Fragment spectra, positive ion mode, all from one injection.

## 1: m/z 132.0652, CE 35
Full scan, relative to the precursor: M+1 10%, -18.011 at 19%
56.0501 [15%] [C3H6N+ (C2H4O3 lost)]; 60.0451 [8%] [C2H6NO+ (C3H4O2 lost)]; 74.0606 [100%] [C3H8NO+ (C2H2O2 lost)]; 86.0604 [40%] [C4H8NO+ (CH2O2 lost)]; 86.0969 [17%]; 88.0399 [7%] [C3H6NO2+ (C2H4O lost)]; 90.0553 [41%] [C3H8NO2+ (C2H2O lost)]; 102.0552 [38%] [C4H8NO2+ (CH2O lost)]; 104.0709 [8%] [C4H10NO2+ (CO lost)]; 123.1466 [3%]; 132.0657 [75%] [C5H10NO3+ precursor]
ID: Composition C5H10NO3+; not identified further. tR 580 s.

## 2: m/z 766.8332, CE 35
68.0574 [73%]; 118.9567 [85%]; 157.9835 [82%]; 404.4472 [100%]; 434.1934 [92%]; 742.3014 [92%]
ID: Not annotated. tR 587 s.

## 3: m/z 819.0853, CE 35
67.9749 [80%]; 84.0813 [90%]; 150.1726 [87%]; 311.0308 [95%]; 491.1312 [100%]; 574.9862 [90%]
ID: Unassigned. tR 583 s.

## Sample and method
Organism: Mus musculus
MS platform: Thermo Q Exactive Orbitrap
Run details: time: embryonic day 15; health: diabetic pregnancy (hyperglycemic); treatment: 13C-glucose infusion of dam for 3 hours; material: maternal serum; genotype: Akita diabetic dam; chromatography: HILIC; SeQuant ZIC-HILIC (150 x 2.1mm,5um)
Project: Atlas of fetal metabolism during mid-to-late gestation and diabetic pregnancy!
